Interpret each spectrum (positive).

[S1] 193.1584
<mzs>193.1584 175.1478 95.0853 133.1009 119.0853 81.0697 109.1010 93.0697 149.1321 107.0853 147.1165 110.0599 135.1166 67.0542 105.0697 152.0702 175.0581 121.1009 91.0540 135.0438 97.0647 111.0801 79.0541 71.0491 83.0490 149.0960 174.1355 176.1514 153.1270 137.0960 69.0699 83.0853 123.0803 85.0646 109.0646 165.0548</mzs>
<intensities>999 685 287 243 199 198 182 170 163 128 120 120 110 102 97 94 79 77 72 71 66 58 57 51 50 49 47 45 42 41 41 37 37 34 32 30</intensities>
<ann>"C13H21O+ (precursor)" "C13H19+ (loss of H2O)" "C7H11+ (loss of C6H10O)" "" "C9H11+ (loss of C4H10O)" "C6H9+ (loss of C7H12O)" "C8H13+ (loss of C5H8O)" "C7H9+ (loss of C6H12O)" "C11H17+ (loss of C2H4O)" "C8H11+ (loss of C5H10O)" "C11H15+ (loss of C2H6O)" "" "C10H15+ (loss of C3H6O)" "C5H7+ (loss of C8H14O)" "C8H9+ (loss of C5H12O)" "" "" "" "C7H7+ (loss of C6H14O)" "" "C6H9O+ (loss of C7H12)" "C7H11O+ (loss of C6H10)" "C6H7+ (loss of C7H14O)" "C4H7O+ (loss of C9H14)" "C5H7O+ (loss of C8H14)" "" "" "" "" "C9H13O+ (loss of C4H8)" "C5H9+ (loss of C8H12O)" "C6H11+ (loss of C7H10O)" "C8H11O+ (loss of C5H10)" "C5H9O+ (loss of C8H12)" "C7H9O+ (loss of C6H12)" ""</ann>
ID: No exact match. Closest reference: 12-Hydroxy lauric acid, O=C(O)CCCCCCCCCCCO ([M+H-2H2O]+ 181.1587), shifted by +12.0000 (+C). Ion formula C13H21O+. The link is tentative. Eluted at 508 s.

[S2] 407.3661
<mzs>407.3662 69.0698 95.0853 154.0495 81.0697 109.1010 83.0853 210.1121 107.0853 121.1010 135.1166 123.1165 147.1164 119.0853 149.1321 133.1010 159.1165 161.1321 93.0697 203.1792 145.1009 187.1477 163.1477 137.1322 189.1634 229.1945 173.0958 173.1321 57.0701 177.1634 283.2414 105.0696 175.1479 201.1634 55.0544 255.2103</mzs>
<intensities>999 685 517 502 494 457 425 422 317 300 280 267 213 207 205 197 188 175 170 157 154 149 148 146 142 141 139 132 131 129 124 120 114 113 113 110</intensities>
<ann>"C30H47+ (precursor)" "C5H9+" "C7H11+" "" "C6H9+" "C8H13+" "C6H11+" "" "C8H11+" "" "C10H15+" "C9H15+" "C11H15+" "C9H11+" "C11H17+" "" "C12H15+" "C12H17+" "C7H9+" "C15H23+" "C11H13+" "C14H19+" "C12H19+" "C10H17+" "C14H21+" "C17H25+ (loss of C13H22)" "" "C13H17+" "C4H9+" "C13H21+" "C21H31+ (loss of C9H16)" "C8H9+" "C13H19+" "C15H21+" "C4H7+" "C19H27+ (loss of C11H20)"</ann>
ID: Composition C30H47+; not identified further. Eluted at 527 s.

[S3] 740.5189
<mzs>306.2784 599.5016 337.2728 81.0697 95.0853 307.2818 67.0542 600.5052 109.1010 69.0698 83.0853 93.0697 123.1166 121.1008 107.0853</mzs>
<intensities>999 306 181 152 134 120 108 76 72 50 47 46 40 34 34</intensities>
<ann>"C20H36NO+" "C37H68NaO4+ (loss of C2H8NO4P)" "C21H37O3+" "C6H9+" "C7H11+" "" "C5H7+" "" "C8H13+" "C5H9+" "C6H11+" "C7H9+" "C9H15+" "" ""</ann>
ID: [M+Na]+ of PE 34:1, C39H76NO8P. This ion alone may not settle the call. Eluted at 543 s.

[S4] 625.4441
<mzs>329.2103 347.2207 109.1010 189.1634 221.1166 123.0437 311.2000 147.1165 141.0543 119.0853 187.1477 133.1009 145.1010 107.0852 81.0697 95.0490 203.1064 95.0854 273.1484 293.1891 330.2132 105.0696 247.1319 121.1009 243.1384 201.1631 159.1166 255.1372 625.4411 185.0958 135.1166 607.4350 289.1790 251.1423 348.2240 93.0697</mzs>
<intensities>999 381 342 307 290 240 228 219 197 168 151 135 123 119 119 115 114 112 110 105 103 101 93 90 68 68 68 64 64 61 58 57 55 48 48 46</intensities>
<ann>"C21H29O3+" "C21H31O4+" "C8H13+" "C14H21+" "C13H17O3+" "C7H7O2+" "C21H27O2+" "C11H15+" "C7H9O3+" "C9H11+" "C14H19+" "" "C11H13+" "C8H11+" "C6H9+" "C6H7O+" "C13H15O2+" "C7H11+" "C17H21O3+" "C21H25O+" "" "C8H9+" "C15H19O3+" "" "C16H19O2+" "C15H21+" "C12H15+" "C17H19O2+" "C39H61O6+ (precursor)" "C13H13O+" "C10H15+" "C39H59O5+ (loss of H2O)" "C18H25O3+" "C18H19O+" "" "C7H9+"</ann>
ID: C39H61O6+ fits the precursor and fragments; [M+H]+ of C39H60O6. Structure not assigned. Eluted at 546 s.

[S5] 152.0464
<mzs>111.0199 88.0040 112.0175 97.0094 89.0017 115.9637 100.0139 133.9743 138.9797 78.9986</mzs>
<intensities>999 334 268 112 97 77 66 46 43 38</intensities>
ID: No annotation. Eluted at 560 s.

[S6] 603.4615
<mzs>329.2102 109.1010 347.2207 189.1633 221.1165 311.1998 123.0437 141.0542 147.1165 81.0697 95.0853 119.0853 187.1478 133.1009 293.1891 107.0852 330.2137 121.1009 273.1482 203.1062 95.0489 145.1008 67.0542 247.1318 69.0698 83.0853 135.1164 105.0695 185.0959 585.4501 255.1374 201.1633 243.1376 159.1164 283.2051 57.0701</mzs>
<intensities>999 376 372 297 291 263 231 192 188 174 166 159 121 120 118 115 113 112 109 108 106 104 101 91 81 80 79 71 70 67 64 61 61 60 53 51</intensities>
<ann>"C21H29O3+" "C8H13+" "C21H31O4+" "C14H21+" "C13H17O3+" "C21H27O2+" "C7H7O2+" "C7H9O3+" "C11H15+" "C6H9+" "C7H11+" "C9H11+" "C14H19+" "" "C21H25O+" "C8H11+" "" "" "C17H21O3+" "C13H15O2+" "C6H7O+" "C11H13+" "C5H7+" "C15H19O3+" "C5H9+" "C6H11+" "C10H15+" "C8H9+" "C13H13O+" "C37H61O5+ (loss of H2O)" "C17H19O2+" "C15H21+" "C16H19O2+" "C12H15+" "C20H27O+" "C4H9+"</ann>
ID: Likely formula C37H62O6 ([M+H]+, ion C37H63O6+). Eluted at 586 s.

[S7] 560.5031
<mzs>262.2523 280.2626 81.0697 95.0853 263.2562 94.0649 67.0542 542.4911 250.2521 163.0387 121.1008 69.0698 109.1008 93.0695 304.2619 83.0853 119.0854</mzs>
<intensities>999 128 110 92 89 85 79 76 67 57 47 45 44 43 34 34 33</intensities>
<ann>"C18H32N+" "C18H34NO+" "C6H9+" "C7H11+" "" "C6H8N+" "C5H7+" "C36H64NO2+ (loss of H2O)" "C17H32N+" "C9H7O3+" "" "C5H9+" "C8H13+" "C7H9+" "" "" ""</ann>
ID: Likely formula C36H65NO3 ([M+H]+, ion C36H66NO3+). Eluted at 608 s.

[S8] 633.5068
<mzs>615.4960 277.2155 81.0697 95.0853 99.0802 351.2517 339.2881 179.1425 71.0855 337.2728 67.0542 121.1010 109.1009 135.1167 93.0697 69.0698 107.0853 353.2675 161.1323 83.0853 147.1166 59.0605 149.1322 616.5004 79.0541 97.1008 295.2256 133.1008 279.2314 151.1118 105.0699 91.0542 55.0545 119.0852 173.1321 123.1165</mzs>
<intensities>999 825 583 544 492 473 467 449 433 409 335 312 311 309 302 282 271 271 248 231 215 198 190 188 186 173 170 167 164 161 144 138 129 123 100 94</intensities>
<ann>"C39H67O5+ (loss of H2O)" "C18H29O2+" "C6H9+" "C7H11+" "C6H11O+" "C21H35O4+" "C21H39O3+" "C12H19O+" "C5H11+" "C21H37O3+" "C5H7+" "" "C8H13+" "C10H15+" "C7H9+" "C5H9+" "C8H11+" "C21H37O4+" "C12H17+" "C6H11+" "C11H15+" "" "C11H17+" "" "C6H7+" "C7H13+" "C18H31O3+" "" "C18H31O2+" "C10H15O+" "C8H9+" "C7H7+" "C4H7+" "C9H11+" "C13H17+" "C9H15+"</ann>
ID: Composition C39H69O6+; not identified further. Likely class: Glycerolipids. Eluted at 617 s.

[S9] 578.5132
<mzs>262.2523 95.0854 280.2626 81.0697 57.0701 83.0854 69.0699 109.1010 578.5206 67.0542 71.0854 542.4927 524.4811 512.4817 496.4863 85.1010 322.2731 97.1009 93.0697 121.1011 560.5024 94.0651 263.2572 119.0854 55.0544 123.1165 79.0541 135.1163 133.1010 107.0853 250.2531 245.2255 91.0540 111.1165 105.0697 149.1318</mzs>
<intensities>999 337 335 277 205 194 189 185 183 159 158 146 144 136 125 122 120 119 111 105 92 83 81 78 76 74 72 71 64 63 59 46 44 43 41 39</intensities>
<ann>"C18H32N+" "C7H11+" "C18H34NO+" "C6H9+" "C4H9+" "C6H11+" "C5H9+" "C8H13+" "" "C5H7+" "C5H11+" "C36H64NO2+ (loss of 2 H2O)" "C36H62NO+ (loss of 3 H2O)" "C35H62NO+ (loss of CH6O3)" "C35H62N+ (loss of CH6O4)" "C6H13+" "C20H36NO2+" "C7H13+" "C7H9+" "" "C36H66NO3+ (loss of H2O)" "C6H8N+" "" "C9H11+" "C4H7+" "C9H15+" "C6H7+" "C10H15+" "" "C8H11+" "C17H32N+" "C18H29+" "C7H7+" "C8H15+" "C8H9+" ""</ann>
ID: Composition C36H68NO4+; not identified further. Eluted at 626 s.

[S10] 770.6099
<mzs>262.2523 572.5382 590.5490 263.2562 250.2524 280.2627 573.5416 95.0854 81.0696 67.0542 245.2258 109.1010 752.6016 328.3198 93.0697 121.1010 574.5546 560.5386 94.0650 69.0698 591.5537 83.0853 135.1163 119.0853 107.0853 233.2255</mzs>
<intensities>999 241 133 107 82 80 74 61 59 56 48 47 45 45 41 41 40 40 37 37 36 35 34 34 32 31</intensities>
<ann>"C18H32N+" "C38H70NO2+ (loss of C6H14O7)" "C38H72NO3+ (loss of C6H12O6)" "" "C17H32N+" "C18H34NO+" "" "C7H11+" "C6H9+" "C5H7+" "C18H29+" "C8H13+" "C44H82NO8+ (loss of H2O)" "C20H42NO2+" "C7H9+" "" "C38H72NO2+ (loss of C6H12O7)" "" "" "" "" "" "" "" "" ""</ann>
ID: [M+H]+ of HexCer 38:2;O3, C44H83NO9. Eluted at 634 s.

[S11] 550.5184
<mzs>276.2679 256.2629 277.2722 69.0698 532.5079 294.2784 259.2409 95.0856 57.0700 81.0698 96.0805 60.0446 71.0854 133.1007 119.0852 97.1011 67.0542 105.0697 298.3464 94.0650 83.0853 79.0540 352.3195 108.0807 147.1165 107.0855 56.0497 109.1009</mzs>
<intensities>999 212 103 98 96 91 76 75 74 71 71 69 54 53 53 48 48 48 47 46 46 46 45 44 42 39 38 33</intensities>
<ann>"C19H34N+" "C16H34NO+" "" "C5H9+" "C35H66NO2+ (loss of H2O)" "C19H36NO+" "C19H31+" "C7H11+" "C4H9+" "C6H9+" "C6H10N+" "C2H6NO+" "C5H11+" "" "C9H11+" "C7H13+" "C5H7+" "C8H9+" "C20H44N+" "C6H8N+" "C6H11+" "C6H7+" "C22H42NO2+ (loss of C13H26O)" "C7H10N+" "C11H15+" "" "" ""</ann>
ID: [M+H]+ of Cer 35:2;O2, C35H67NO3. Eluted at 643 s.

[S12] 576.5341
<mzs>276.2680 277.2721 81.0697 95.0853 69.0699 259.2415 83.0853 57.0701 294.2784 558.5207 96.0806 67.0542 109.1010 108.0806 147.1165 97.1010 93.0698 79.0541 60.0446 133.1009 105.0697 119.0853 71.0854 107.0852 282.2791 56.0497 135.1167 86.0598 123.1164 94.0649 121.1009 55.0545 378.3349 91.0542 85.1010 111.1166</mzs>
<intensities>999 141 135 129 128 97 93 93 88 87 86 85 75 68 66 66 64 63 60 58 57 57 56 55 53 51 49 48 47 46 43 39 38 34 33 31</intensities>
<ann>"C19H34N+" "" "C6H9+" "C7H11+" "C5H9+" "C19H31+" "C6H11+" "C4H9+" "C19H36NO+" "" "C6H10N+" "C5H7+" "C8H13+" "C7H10N+" "C11H15+" "C7H13+" "C7H9+" "C6H7+" "C2H6NO+" "" "C8H9+" "C9H11+" "C5H11+" "C8H11+" "C18H36NO+" "C3H6N+" "C10H15+" "C4H8NO+" "C9H15+" "C6H8N+" "" "" "" "" "" ""</ann>
ID: [M+H]+ of Cer 37:3;O2, C37H69NO3. Eluted at 644 s.

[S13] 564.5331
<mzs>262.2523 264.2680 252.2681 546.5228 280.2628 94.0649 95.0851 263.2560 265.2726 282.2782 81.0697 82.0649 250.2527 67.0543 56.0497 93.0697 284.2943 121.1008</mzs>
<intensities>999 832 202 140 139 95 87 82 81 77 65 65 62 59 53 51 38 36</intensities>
<ann>"C18H32N+" "C18H34N+" "C17H34N+" "C36H68NO2+ (loss of H2O)" "C18H34NO+" "C6H8N+" "C7H11+" "" "" "C18H36NO+" "C6H9+" "C5H8N+" "C17H32N+" "C5H7+" "C3H6N+" "C7H9+" "" ""</ann>
ID: [M+H]+ of Cer 36:2;O2, C36H69NO3 (rule-based lipid annotation). Eluted at 670 s.

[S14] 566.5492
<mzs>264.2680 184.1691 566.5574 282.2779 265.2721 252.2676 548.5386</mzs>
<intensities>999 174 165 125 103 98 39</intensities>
<ann>"C18H34N+" "C11H22NO+" "" "C18H36NO+" "" "C17H34N+" ""</ann>
ID: Cer 18:1;O2/18:0, C36H71NO3, [M+H]+; ceramide by its class-specific fragments. Eluted at 700 s.

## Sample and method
Source: Alternaria
MS platform: Q Exactive
Extract: ethyl acetate
Material: fungal culture extract
Time: 3 weeks
Method: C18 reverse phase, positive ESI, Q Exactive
Title: Chemical and Genetic Fungal Diversity
